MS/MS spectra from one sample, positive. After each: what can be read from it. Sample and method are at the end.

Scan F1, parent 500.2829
{"ions": [[70.0653, 30, "C4H8N+"], [213.0870, 11, "C9H13N2O4+"], [229.1546, 78, "C11H21N2O3+"], [254.1610, 10, "C11H20N5O2+"], [255.1086, 100, "C10H15N4O4+"], [272.1351, 50, "C10H18N5O4+"], [272.1707, 12, "C11H22N5O3+"], [385.2557, 47, "C17H33N6O4+"], [387.1986, 28, "C15H27N6O6+"], [500.2826, 58, "precursor"]]}
Assignment: Ion C21H38N7O7+, likely [M+H]+ of C21H37N7O7; structure open. tR 143 s.
Candidates for C21H37N7O7 [M+H]+, with the chance of each: CCC(C)C(NC(=O)C1CCCN1C(=O)C(CCCNC(=N)N)NC(=O)C(N)CC(=O)O)C(=O)O (in silico), p=10%; CC(C)CC(NC(=O)C1CCCN1C(=O)C(CCCNC(=N)N)NC(=O)C(N)CC(=O)O)C(=O)O (in silico), p=6%; not listed, p=84%

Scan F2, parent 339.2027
{"ions": [[84.0808, 8, "C5H10N+"], [86.0964, 10, "C5H12N+"], [224.1756, 29, "C12H22N3O+"], [226.1187, 5, "C10H16N3O3+"], [234.1597, 4, "C13H20N3O+"], [304.1654, 11, "C16H22N3O3+ (H2O + NH3 lost)"], [311.2075, 6, "C15H27N4O3+ (CO lost)"], [321.1917, 22, "C16H25N4O3+ (H2O lost)"], [322.1752, 33, "C16H24N3O4+ (NH3 lost)"], [339.2025, 100, "precursor"]]}
Assignment: The ion is C16H27N4O4+. tR 143 s.

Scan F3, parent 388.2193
{"ions": [[86.0964, 100, "C5H12N+"], [140.0818, 8, "C6H10N3O+"], [168.0768, 52, "C7H10N3O2+"], [169.0607, 9, "C7H9N2O3+"], [186.0873, 21, "C7H12N3O3+"], [254.1497, 15, "C12H20N3O3+"], [281.1605, 8, "C13H21N4O3+"], [282.1442, 11, "C13H20N3O4+"], [299.1711, 10, "C13H23N4O4+ (C3H7NO2 lost)"], [370.2084, 11, "C16H28N5O5+ (H2O lost)"]]}
Assignment: Ion C16H30N5O6+, likely [M+H]+ of C16H29N5O6; structure open. Class: Polypeptides. tR 145 s.
Candidates for C16H29N5O6 [M+H]+, with the chance of each: CC(C)CC(NC(=O)CNC(=O)C(N)CCC(N)=O)C(=O)NC(C)C(=O)O (in silico), p=7%; CCC(C)C(NC(=O)CNC(=O)C(N)CCC(N)=O)C(=O)NC(C)C(=O)O (in silico), p=4%; not listed, p=89%

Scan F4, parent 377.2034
{"ions": [[60.0447, 42, "C2H6NO+"], [74.0600, 35, "C3H8NO+"], [86.0965, 41, "C5H12N+"], [131.0816, 33, "C5H11N2O2+"], [132.1020, 59, "C6H14NO2+"], [159.0764, 100, "C6H11N2O3+"], [173.1285, 55, "C8H17N2O2+"], [201.1232, 62, "C9H17N2O3+"], [219.1338, 61, "C9H19N2O4+"], [258.1446, 28, "C11H20N3O4+"]]}
Assignment: Ion C15H29N4O7+, likely [M+H]+ of C15H28N4O7; structure open. Class: Polypeptides. tR 146 s.

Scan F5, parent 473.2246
{"ions": [[70.0652, 100, "C4H8N+"], [86.0964, 19, "C5H12N+"], [183.1492, 21, "C10H19N2O+"], [185.0920, 15, "C8H13N2O3+"], [211.1440, 9, "C11H19N2O2+"], [213.0869, 55, "C9H13N2O4+"], [245.0766, 4, "C9H13N2O6+"], [263.0872, 24, "C9H15N2O7+"], [342.1293, 5, "C14H20N3O7+"], [360.1397, 63, "C14H22N3O8+"]]}
Assignment: Ion C20H33N4O9+, likely [M+H]+ of C20H32N4O9; structure open. Class: Polypeptides. tR 147 s.
Candidates for C20H32N4O9 [M+H]+, with the chance of each: CCC(C)C(N)C(=O)N1CCCC1C(=O)NC(CC(=O)O)C(=O)NC(CCC(=O)O)C(=O)O (in silico), p=9%; CC(C)CC(N)C(=O)N1CCCC1C(=O)NC(CC(=O)O)C(=O)NC(CCC(=O)O)C(=O)O (in silico), p=8%; not listed, p=83%

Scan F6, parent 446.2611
{"ions": [[86.0964, 100, "C5H12N+"], [87.0553, 20, "C3H7N2O+"], [161.0557, 7, "C5H9N2O4+"], [185.0557, 7, "C7H9N2O4+"], [186.0397, 12, "C7H8NO5+"], [199.1804, 69, "C11H23N2O+"], [202.0821, 22, "C7H12N3O4+"], [203.0661, 41, "C7H11N2O5+"], [220.0927, 25, "C7H14N3O5+"], [227.1752, 14, "C12H23N2O2+"]]}
Assignment: Ion C19H36N5O7+, likely [M+H]+ of C19H35N5O7; structure open. Class: Polypeptides. tR 148 s.

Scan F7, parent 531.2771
{"ions": [[70.0652, 34, "C4H8N+"], [86.0964, 4], [145.0607, 13, "C5H9N2O3+"], [171.0763, 7, "C7H11N2O3+"], [173.0920, 7, "C7H13N2O3+"], [215.1388, 100, "C10H19N2O3+"], [216.0976, 18, "C8H14N3O4+"], [216.1423, 4], [299.1347, 5, "C12H19N4O5+"], [317.1451, 5, "C12H21N4O6+"]]}
Assignment: Ion C22H39N6O9+, likely [M+H]+ of C22H38N6O9; structure open. Class: Carboxylic acids and derivatives. tR 149 s.

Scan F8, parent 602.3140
{"ions": [[70.0652, 30, "C4H8N+"], [198.0871, 12, "C8H12N3O3+"], [212.1030, 8, "C9H14N3O3+"], [215.1388, 100, "C10H19N2O3+"], [216.0977, 14, "C8H14N3O4+"], [230.1131, 8, "C9H16N3O4+"], [259.1398, 8, "C10H19N4O4+"], [299.1346, 13], [316.1869, 8, "C14H26N3O5+"], [370.1718, 9]]}
Assignment: Ion C25H44N7O10+, likely [M+H]+ of C25H43N7O10; structure open. tR 149 s.

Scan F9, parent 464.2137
{"ions": [[70.0652, 100, "C4H8N+"], [72.0808, 5, "C4H10N+"], [86.0964, 9, "C5H12N+"], [141.0656, 7, "C6H9N2O2+"], [158.0924, 16, "C6H12N3O2+"], [172.1159, 3], [217.1367, 7], [279.1335, 67, "C14H19N2O4+"], [280.1371, 6]]}
Assignment: Ion C21H30N5O7+, likely [M+H]+ of C21H29N5O7; structure open. tR 149 s.
Candidates for C21H29N5O7 [M+H]+, with the chance of each: CC(NC(=O)C(N)CC(N)=O)C(=O)N1CCCC1C(=O)NC(Cc1ccc(O)cc1)C(=O)O (in silico), p=20%; CC(N)C(=O)NC(CC(N)=O)C(=O)N1CCCC1C(=O)NC(Cc1ccc(O)cc1)C(=O)O (in silico), p=4%; not listed, p=76%

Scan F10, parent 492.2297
{"ions": [[102.0549, 33, "C4H8NO2+"], [104.0527, 40], [147.0763, 35, "C5H11N2O3+"], [157.0606, 30, "C6H9N2O3+"], [159.0763, 46, "C6H11N2O3+"], [175.0711, 33, "C6H11N2O4+"], [186.1235, 70, "C8H16N3O2+"], [187.0712, 100, "C7H11N2O4+"], [214.0821, 83, "C8H12N3O4+"], [243.1337, 49, "C11H19N2O4+"]]}
Assignment: Ion C19H34N5O10+, likely [M+H]+ of C19H33N5O10; structure open. Class: Polypeptides. tR 149 s.
Candidates for C19H33N5O10 [M+H]+, with the chance of each: CC(C)CC(NC(=O)C(CCC(=O)O)NC(=O)CNC(=O)C(CO)NC(=O)C(N)CO)C(=O)O (in silico), p=12%; not listed, p=88%

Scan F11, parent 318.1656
{"ions": [[84.0444, 30, "C4H6NO+"], [86.0964, 63, "C5H12N+"], [102.0548, 33, "C4H8NO2+"], [116.0705, 28, "C5H10NO2+"], [132.1018, 43, "C6H14NO2+"], [141.0657, 99, "C6H9N2O2+"], [144.0807, 41, "C10H10N+"], [159.0763, 100, "C6H11N2O3+"], [170.0597, 28, "C11H8NO+"], [187.0712, 28, "C7H11N2O4+"]]}
Assignment: Ion C13H24N3O6+, likely [M+H]+ of C13H23N3O6; structure open. Class: Carboxylic acids and derivatives. tR 150 s.
Candidates for C13H23N3O6 [M+H]+, with the chance of each: Gly-Glu-Leu, CC(C)CC(NC(=O)C(CCC(=O)O)NC(=O)CN)C(=O)O, p=11%; Gly-Glu-Ile, CCC(C)C(NC(=O)C(CCC(=O)O)NC(=O)CN)C(=O)O, p=8%; not listed, p=81%

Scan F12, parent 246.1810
{"ions": [[84.0807, 100, "C5H10N+"], [101.1072, 6, "C5H13N2+"], [129.1021, 21, "C6H13N2O+"], [130.0861, 3], [147.1126, 15, "C6H15N2O2+ (C5H9NO lost)"], [229.1544, 16, "C11H21N2O3+ (NH3 lost)"], [246.1809, 13, "precursor"]]}
Assignment: The ion is C11H24N3O3+. Class: Carboxylic acids and derivatives. tR 150 s.

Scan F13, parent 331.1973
{"ions": [[72.0808, 100, "C4H10N+"], [86.0964, 8, "C5H12N+"], [169.0970, 13, "C8H13N2O2+"], [186.1235, 13, "C8H16N3O2+"], [197.0919, 14, "C9H13N2O3+"], [198.0760, 13, "C9H12NO4+"], [214.1183, 18, "C9H16N3O3+"], [215.1025, 23, "C9H15N2O4+"], [232.1290, 20, "C9H18N3O4+ (C5H9NO lost)"], [268.1652, 9, "C13H22N3O3+ (CH5NO2 lost)"]]}
Assignment: Ion C14H27N4O5+, likely [M+H]+ of C14H26N4O5; structure open. tR 150 s.
Candidates for C14H26N4O5 [M+H]+, with the chance of each: Val-Asn-Val, CC(C)C(N)C(=O)NC(CC(N)=O)C(=O)NC(C(=O)O)C(C)C, p=34%; not listed, p=66%

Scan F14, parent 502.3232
{"ions": [[84.0807, 51, "C5H10N+"], [86.0964, 23, "C5H12N+"], [101.1072, 11, "C5H13N2+"], [129.1021, 100, "C6H13N2O+"], [148.0602, 8, "C5H10NO4+"], [197.1646, 24, "C11H21N2O+"], [199.1802, 7, "C11H23N2O+"], [224.1755, 7, "C12H22N3O+"], [242.1860, 8, "C12H24N3O2+"], [261.1441, 19, "C11H21N2O5+"]]}
Assignment: Ion C23H44N5O7+, likely [M+H]+ of C23H43N5O7; structure open. Class: Polypeptides. tR 151 s.

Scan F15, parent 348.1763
{"ions": [[74.0600, 22, "C3H8NO+"], [86.0964, 100, "C5H12N+"], [126.0548, 19, "C6H8NO2+"], [132.1018, 72, "C6H14NO2+"], [171.0763, 58, "C7H11N2O3+"], [189.0868, 39, "C7H13N2O4+"], [199.0712, 16, "C8H11N2O4+"], [201.1232, 13, "C9H17N2O3+"], [217.0817, 19, "C8H13N2O5+"], [219.1336, 23, "C9H19N2O4+"]]}
Assignment: Ion C14H26N3O7+, likely [M+H]+ of C14H25N3O7; structure open. tR 152 s.

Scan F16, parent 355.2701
{"ions": [[84.0807, 100, "C5H10N+"], [86.0964, 20, "C5H12N+"], [101.1073, 12, "C5H13N2+"], [129.1020, 20, "C6H13N2O+"], [197.1646, 60, "C11H21N2O+"], [224.1754, 16, "C12H22N3O+"], [320.2329, 15, "C18H30N3O2+ (H2O + NH3 lost)"], [327.2750, 17, "C17H35N4O2+ (CO lost)"], [337.2593, 23, "C18H33N4O2+ (H2O lost)"], [355.2695, 14, "precursor"]]}
Assignment: Ion C18H35N4O3+, likely [M+H]+ of C18H34N4O3; structure open. tR 152 s.

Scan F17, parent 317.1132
{"ions": [[84.0444, 50, "C4H6NO+"], [86.0964, 10], [102.0549, 22, "C4H8NO2+"], [130.0650, 52, "C9H8N+"], [132.1019, 5], [144.0807, 100, "C10H10N+"], [160.0756, 6, "C10H10NO+"], [170.0599, 73, "C11H8NO+"], [275.1018, 5, "C14H15N2O4+ (C2H2O lost)"], [317.1130, 6, "precursor"]]}
Assignment: The ion is C16H17N2O5+. Class: Carboxylic acids and derivatives. tR 153 s.

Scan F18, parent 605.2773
{"ions": [[86.0964, 51, "C5H12N+"], [102.0549, 56, "C4H8NO2+"], [173.0556, 66, "C6H9N2O4+"], [187.1438, 75, "C9H19N2O2+"], [213.0867, 61, "C9H13N2O4+"], [215.1387, 34, "C10H19N2O3+"], [302.0977, 69, "C11H16N3O7+"], [367.1241, 37], [385.1348, 100], [403.1461, 31, "C15H23N4O9+"]]}
Assignment: Ion C24H41N6O12+, likely [M+H]+ of C24H40N6O12; structure open. Class: Polypeptides. tR 153 s.

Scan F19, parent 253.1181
{"ions": [[60.0447, 65, "C2H6NO+"], [87.0553, 4, "C3H7N2O+"], [120.0807, 70, "C8H10N+ phenylalanine immonium"], [162.0912, 5, "C10H12NO+ (C2H5NO3 lost)"], [166.0862, 100, "C9H12NO2+ (C3H5NO2 lost)"], [207.1126, 23, "C11H15N2O2+ (CH2O2 lost)"], [253.1179, 3, "precursor"]]}
Assignment: Ser-phe, C12H16N2O4, [M+H]+, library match (level 2). SMILES NC(CO)C(=O)NC(Cc1ccccc1)C(=O)O. (Organic acids and derivatives / Carboxylic acids and derivatives). tR 153 s.

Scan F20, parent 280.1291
{"ions": [[87.0553, 34, "C3H7N2O+"], [104.0528, 9], [120.0807, 35, "C8H10N+ phenylalanine immonium"], [149.0595, 7, "C9H9O2+"], [166.0862, 24, "C9H12NO2+"], [175.0865, 59, "C10H11N2O+"], [200.0704, 100, "C12H10NO2+ (CH8N2O2 lost)"], [217.0971, 7, "C12H13N2O2+ (CH5NO2 lost)"], [221.0918, 41, "C11H13N2O3+ (C2H5NO lost)"], [246.0758, 40]]}
Assignment: C13H17N3O4, seen as [M+H]+. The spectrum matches asparaginyl-phenylalanine, NC(=O)CC(N)C(=O)NC(Cc1ccccc1)C(=O)O (MSI level 2). Compound class: Organic acids and derivatives / Carboxylic acids and derivatives. tR 153 s.

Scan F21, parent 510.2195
{"ions": [[84.0443, 10, "C4H6NO+"], [101.0709, 9, "C4H9N2O+"], [120.0670, 13], [120.0807, 100, "C8H10N+"], [181.0604, 9, "C8H9N2O3+"], [198.0871, 18, "C8H12N3O3+"], [216.0977, 8, "C8H14N3O4+"], [226.0818, 37, "C9H12N3O4+"], [227.0657, 12, "C9H11N2O5+"], [244.0925, 17, "C9H14N3O5+"]]}
Assignment: Ion C22H32N5O9+, likely [M+H]+ of C22H31N5O9; structure open. Class: Polypeptides. tR 154 s.
Candidates for C22H31N5O9 [M+H]+, with the chance of each: CC(O)C(NC(=O)C(Cc1ccccc1)NC(=O)C(CC(=O)O)NC(=O)C(N)CCC(N)=O)C(=O)O (in silico), p=19%; not listed, p=81%

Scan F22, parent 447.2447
{"ions": [[86.0964, 100, "C5H12N+"], [104.0527, 20], [116.0705, 18, "C5H10NO2+"], [142.1225, 16, "C8H16NO+"], [182.0923, 11, "C8H12N3O2+"], [187.1076, 11, "C8H15N2O3+"], [187.1438, 34, "C9H19N2O2+"], [215.1386, 11, "C10H19N2O3+"], [217.0817, 27, "C8H13N2O5+"], [233.1128, 19, "C9H17N2O5+"]]}
Assignment: Ion C19H35N4O8+, likely [M+H]+ of C19H34N4O8; structure open. Class: Polypeptides. tR 155 s.
Candidates for C19H34N4O8 [M+H]+, with the chance of each: CC(C)CC(N)C(=O)NC(C(=O)NC(CC(=O)O)C(=O)NC(C(=O)O)C(C)C)C(C)O (in silico), p=7%; CCC(C)C(N)C(=O)NC(C(=O)NC(CC(=O)O)C(=O)NC(C(=O)O)C(C)C)C(C)O (in silico), p=3%; not listed, p=90%

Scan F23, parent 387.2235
{"ions": [[70.0652, 100, "C4H8N+"], [74.0600, 18, "C3H8NO+"], [86.0964, 95, "C5H12N+"], [120.0807, 35, "C8H10N+"], [171.1126, 82, "C8H15N2O2+"], [183.1490, 43, "C10H19N2O+"], [189.1232, 24, "C8H17N2O3+"], [199.1075, 49, "C9H15N2O3+"], [211.1439, 40, "C11H19N2O2+"], [286.1758, 57, "C13H24N3O4+"]]}
Assignment: Ion C17H31N4O6+, likely [M+H]+ of C17H30N4O6; structure open. Class: Polypeptides. tR 155 s.

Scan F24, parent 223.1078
{"ions": [[120.0807, 100, "C8H10N+ phenylalanine immonium"], [121.0843, 4], [166.0862, 67, "C9H12NO2+ (C2H3NO lost)"], [167.0898, 3], [177.1021, 17, "C10H13N2O+ (CH2O2 lost)"]]}
Assignment: Neutral formula C11H14N2O3 ([M+H]+); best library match Glycyl-L-phenylalanine, SMILES NCC(=O)NC(Cc1ccccc1)C(=O)O. Belongs to Carboxylic acids and derivatives. tR 156 s.

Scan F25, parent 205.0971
{"ions": [[118.0650, 3, "C8H8N+ (C3H5NO2 lost)"], [132.0807, 5, "C9H10N+ (C2H3NO2 lost)"], [144.0807, 11, "C10H10N+ (CH3NO2 lost)"], [146.0599, 65, "C9H8NO+ (C2H5NO lost)"], [159.0916, 8, "C10H11N2+ (CH2O2 lost)"], [170.0599, 4, "C11H8NO+ (H2O + NH3 lost)"], [188.0704, 100, "C11H10NO2+ (NH3 lost)"], [189.0738, 6]]}
Assignment: Tryptophan, C11H12N2O2, [M+H]+, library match (level 2). SMILES NC(Cc1c[nH]c2ccccc12)C(=O)O The isomer O=C(O)CNCc1c[nH]c2ccccc12 fits about as well. Class: Organoheterocyclic compounds / Indoles and derivatives. tR 157 s.

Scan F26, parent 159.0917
{"ions": [[117.0573, 2], [118.0649, 4, "C8H8N+ (C2H3N lost)"], [130.0651, 8, "C9H8N+ (CH3N lost)"], [132.0807, 43, "C9H10N+ (HCN lost)"], [133.0844, 2], [142.0650, 6, "C10H8N+ (NH3 lost)"], [159.0916, 100, "precursor"]]}
Assignment: The ion is C10H11N2+. tR 158 s.

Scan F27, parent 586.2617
{"ions": [[70.0652, 45, "C4H8N+"], [86.0964, 8, "C5H12N+"], [110.0712, 100, "C5H8N3+"], [147.0762, 18, "C5H11N2O3+"], [156.0767, 23, "C6H10N3O2+"], [204.0976, 9, "C7H14N3O4+"], [263.1387, 41, "C14H19N2O3+"], [306.1192, 31], [317.1452, 21, "C12H21N4O6+"], [324.1297, 33, "C13H18N5O5+"]]}
Assignment: Ion C27H36N7O8+, likely [M+H]+ of C27H35N7O8; structure open. Class: Polypeptides. tR 159 s.
Candidates for C27H35N7O8 [M+H]+, with the chance of each: CC(N)C(=O)NC(CC(=O)O)C(=O)NC(Cc1cnc[nH]1)C(=O)N1CCCC1C(=O)NC(Cc1ccccc1)C(=O)O (in silico), p=23%; not listed, p=77%

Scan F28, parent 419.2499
{"ions": [[70.0652, 8, "C4H8N+"], [72.0808, 100, "C4H10N+"], [86.0964, 64, "C5H12N+"], [120.0654, 8, "C4H10NO3+"], [159.1127, 26, "C7H15N2O2+"], [173.1284, 13, "C8H17N2O2+"], [183.1125, 12, "C9H15N2O2+"], [187.1075, 26, "C8H15N2O3+"], [201.1231, 20, "C9H17N2O3+"], [219.1338, 11, "C9H19N2O4+"]]}
Assignment: Ion C18H35N4O7+, likely [M+H]+ of C18H34N4O7; structure open. tR 161 s.

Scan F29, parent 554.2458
{"ions": [[74.0600, 12, "C3H8NO+"], [86.0964, 17, "C5H12N+"], [136.0756, 45, "C8H10NO+"], [189.0868, 28, "C7H13N2O4+"], [193.0970, 100, "C10H13N2O2+"], [217.0817, 40, "C8H13N2O5+"], [219.1336, 18, "C9H19N2O4+"], [221.0918, 33, "C11H13N2O3+"], [316.1498, 16, "C13H22N3O6+"], [336.1183, 11, "C15H18N3O6+"]]}
Assignment: Ion C24H36N5O10+, likely [M+H]+ of C24H35N5O10; structure open. Class: Polypeptides. tR 161 s.
Candidates for C24H35N5O10 [M+H]+, with the chance of each: CC(C)C(NC(=O)C(NC(=O)C(CC(=O)O)NC(=O)C(Cc1ccc(O)cc1)NC(=O)CN)C(C)O)C(=O)O (in silico), p=19%; not listed, p=81%

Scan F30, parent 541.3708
{"ions": [[70.0652, 45, "C4H8N+"], [72.0808, 10, "C4H10N+"], [84.0808, 8, "C5H10N+"], [86.0964, 18, "C5H12N+"], [129.1021, 66, "C6H13N2O+"], [183.1490, 100, "C10H19N2O+"], [203.1388, 17, "C9H19N2O3+"], [211.1438, 90, "C11H19N2O2+"], [254.1495, 6, "C12H20N3O3+"], [300.1914, 79, "C14H26N3O4+"]]}
Assignment: Ion C26H49N6O6+, likely [M+H]+ of C26H48N6O6; structure open. tR 161 s.

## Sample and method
Study organism: Mammalia
MS platform: Q Exactive
Study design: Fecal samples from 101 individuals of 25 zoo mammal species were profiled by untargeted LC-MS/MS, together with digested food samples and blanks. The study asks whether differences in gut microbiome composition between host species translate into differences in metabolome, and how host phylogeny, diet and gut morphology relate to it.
Method: LC-MS/MS, Q Exactive, DDA
Material: in vitro digested food
Extract: 50% methanol
Project: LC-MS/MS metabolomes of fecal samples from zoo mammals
